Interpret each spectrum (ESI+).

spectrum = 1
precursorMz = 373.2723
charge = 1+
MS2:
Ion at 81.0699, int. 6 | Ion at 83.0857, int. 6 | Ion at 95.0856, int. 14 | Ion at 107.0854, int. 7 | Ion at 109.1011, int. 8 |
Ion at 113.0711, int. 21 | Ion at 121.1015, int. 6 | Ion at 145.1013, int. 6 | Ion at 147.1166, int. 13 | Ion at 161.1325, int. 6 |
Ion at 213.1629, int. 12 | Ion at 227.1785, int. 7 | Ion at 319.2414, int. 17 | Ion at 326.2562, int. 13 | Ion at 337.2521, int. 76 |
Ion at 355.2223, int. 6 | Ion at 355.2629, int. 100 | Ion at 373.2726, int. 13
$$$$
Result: Composition C24H37O3+; not identified further. Likely class: Steroids and steroid derivatives. Elutes at 7.5 min.
Peaks:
  81.0699 = C6H9+
  83.0857 = C6H11+
  95.0856 = C7H11+
  107.0854 = C8H11+
  109.1011 = C8H13+
  121.1015 = C9H13+
  145.1013 = C11H13+
  147.1166 = C11H15+
  161.1325 = C12H17+
  213.1629 = C16H21+
  227.1785 = C17H23+
  319.2414 = C24H31+ loss of 3 H2O
  337.2521 = C24H33O+ loss of 2 H2O
  355.2629 = C24H35O2+ loss of H2O
  373.2726 = precursor

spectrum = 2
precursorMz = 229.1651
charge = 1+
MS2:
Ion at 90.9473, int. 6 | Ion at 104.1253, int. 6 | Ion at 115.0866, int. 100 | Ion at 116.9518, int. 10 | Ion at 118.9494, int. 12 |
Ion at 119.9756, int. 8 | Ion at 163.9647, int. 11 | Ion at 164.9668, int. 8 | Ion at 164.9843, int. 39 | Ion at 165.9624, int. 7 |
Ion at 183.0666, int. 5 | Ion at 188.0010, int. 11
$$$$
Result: Composition C10H21N4O2+; not identified further. Elutes at 7.5 min.
Peaks:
  115.0866 = C5H11N2O+

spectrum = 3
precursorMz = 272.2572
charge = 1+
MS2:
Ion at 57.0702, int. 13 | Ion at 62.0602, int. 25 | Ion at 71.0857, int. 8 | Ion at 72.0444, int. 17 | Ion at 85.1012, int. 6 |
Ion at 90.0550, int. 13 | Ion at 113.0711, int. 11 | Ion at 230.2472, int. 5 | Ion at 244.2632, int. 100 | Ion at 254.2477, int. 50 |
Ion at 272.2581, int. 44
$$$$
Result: Likely formula C16H33NO2 ([M+H]+, ion C16H34NO2+). Elutes at 7.6 min.
Peaks:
  57.0702 = C4H9+
  62.0602 = C2H8NO+
  71.0857 = C5H11+
  72.0444 = C3H6NO+
  85.1012 = C6H13+
  90.0550 = C3H8NO2+
  230.2472 = C14H32NO+ loss of C2H2O
  244.2632 = C15H34NO+ loss of CO
  254.2477 = C16H32NO+ loss of H2O
  272.2581 = precursor

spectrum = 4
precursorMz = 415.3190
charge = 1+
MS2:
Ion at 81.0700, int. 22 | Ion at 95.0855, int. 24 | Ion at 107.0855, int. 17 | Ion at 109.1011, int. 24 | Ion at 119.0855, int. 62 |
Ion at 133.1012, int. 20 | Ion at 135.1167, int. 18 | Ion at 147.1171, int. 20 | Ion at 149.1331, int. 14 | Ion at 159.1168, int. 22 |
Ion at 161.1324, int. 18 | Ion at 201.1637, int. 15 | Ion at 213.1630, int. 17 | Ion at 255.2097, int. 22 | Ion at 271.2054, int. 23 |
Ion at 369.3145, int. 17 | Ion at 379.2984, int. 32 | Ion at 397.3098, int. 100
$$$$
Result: Composition C27H43O3+; not identified further. Likely class: Steroids and steroid derivatives. Elutes at 7.6 min.
Peaks:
  81.0700 = C6H9+
  95.0855 = C7H11+
  107.0855 = C8H11+
  109.1011 = C8H13+
  119.0855 = C9H11+
  133.1012 = C10H13+
  135.1167 = C10H15+
  147.1171 = C11H15+
  149.1331 = C11H17+
  159.1168 = C12H15+
  161.1324 = C12H17+
  201.1637 = C15H21+
  213.1630 = C16H21+
  255.2097 = C19H27+
  271.2054 = C19H27O+
  369.3145 = C26H41O+ loss of CH2O2
  379.2984 = C27H39O+ loss of 2 H2O
  397.3098 = C27H41O2+ loss of H2O

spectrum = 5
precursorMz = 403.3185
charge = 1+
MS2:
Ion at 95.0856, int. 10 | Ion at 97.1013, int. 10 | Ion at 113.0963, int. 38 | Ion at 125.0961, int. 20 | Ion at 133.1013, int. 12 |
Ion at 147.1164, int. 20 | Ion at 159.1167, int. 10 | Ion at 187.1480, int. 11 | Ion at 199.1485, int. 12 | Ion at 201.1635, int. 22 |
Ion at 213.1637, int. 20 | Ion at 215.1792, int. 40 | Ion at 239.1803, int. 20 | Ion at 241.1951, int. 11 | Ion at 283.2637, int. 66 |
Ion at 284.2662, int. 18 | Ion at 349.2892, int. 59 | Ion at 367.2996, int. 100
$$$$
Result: Composition C26H43O3+; not identified further. Elutes at 7.6 min.
Chance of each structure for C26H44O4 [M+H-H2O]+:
  CCC(=O)CCC(C)C1CCC2C3C(O)CC4CC(O)CCC4(C)C3CC(O)C12C (0.11)
  something else (0.89)
Peaks:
  95.0856 = C7H11+
  97.1013 = C7H13+
  113.0963 = C7H13O+
  125.0961 = C8H13O+
  133.1013 = C10H13+
  147.1164 = C11H15+
  159.1167 = C12H15+
  187.1480 = C14H19+
  199.1485 = C15H19+
  201.1635 = C15H21+
  213.1637 = C16H21+
  215.1792 = C16H23+
  241.1951 = C18H25+
  283.2637 = C18H35O2+
  349.2892 = C26H37+ loss of 3 H2O
  367.2996 = C26H39O+ loss of 2 H2O

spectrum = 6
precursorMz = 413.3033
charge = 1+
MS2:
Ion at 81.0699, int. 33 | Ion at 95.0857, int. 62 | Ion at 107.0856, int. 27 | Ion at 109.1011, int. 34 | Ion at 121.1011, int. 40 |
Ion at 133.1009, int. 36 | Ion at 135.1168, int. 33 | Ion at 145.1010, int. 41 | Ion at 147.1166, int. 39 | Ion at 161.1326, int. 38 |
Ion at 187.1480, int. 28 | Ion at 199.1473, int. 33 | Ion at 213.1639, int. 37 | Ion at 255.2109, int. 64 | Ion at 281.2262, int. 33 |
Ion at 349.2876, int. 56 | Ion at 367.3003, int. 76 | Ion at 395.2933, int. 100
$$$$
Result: Composition C27H41O3+; not identified further. Likely class: Steroids and steroid derivatives. Elutes at 7.8 min.
Peaks:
  81.0699 = C6H9+
  95.0857 = C7H11+
  107.0856 = C8H11+
  109.1011 = C8H13+
  121.1011 = C9H13+
  133.1009 = C10H13+
  135.1168 = C10H15+
  145.1010 = C11H13+
  147.1166 = C11H15+
  161.1326 = C12H17+
  187.1480 = C14H19+
  199.1473 = C15H19+
  213.1639 = C16H21+
  255.2109 = C19H27+
  281.2262 = C21H29+
  349.2876 = C26H37+ loss of CH2O2 + H2O
  367.3003 = C26H39O+ loss of CH2O2
  395.2933 = C27H39O2+ loss of H2O

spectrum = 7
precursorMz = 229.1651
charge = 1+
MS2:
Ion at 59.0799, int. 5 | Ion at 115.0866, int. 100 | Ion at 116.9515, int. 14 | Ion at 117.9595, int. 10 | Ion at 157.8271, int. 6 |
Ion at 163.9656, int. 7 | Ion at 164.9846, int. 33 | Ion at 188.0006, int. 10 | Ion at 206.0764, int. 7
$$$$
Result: Composition C10H21N4O2+; not identified further. Elutes at 7.8 min.
Peaks:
  115.0866 = C5H11N2O+

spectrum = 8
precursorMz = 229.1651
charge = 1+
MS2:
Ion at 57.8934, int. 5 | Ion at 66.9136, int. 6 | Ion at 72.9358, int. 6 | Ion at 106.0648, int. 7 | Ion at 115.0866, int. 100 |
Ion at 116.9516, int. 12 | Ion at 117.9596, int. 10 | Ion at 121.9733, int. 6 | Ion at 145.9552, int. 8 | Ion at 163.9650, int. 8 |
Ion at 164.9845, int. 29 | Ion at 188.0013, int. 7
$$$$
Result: Composition C10H21N4O2+; not identified further. Elutes at 7.9 min.
Peaks:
  106.0648 = C7H8N+
  115.0866 = C5H11N2O+

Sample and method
Species: Felis margarita
MS platform: Q Exactive
Extract: 50% methanol
Method: LC-MS/MS, Q Exactive, DDA
Material: feces
Dataset: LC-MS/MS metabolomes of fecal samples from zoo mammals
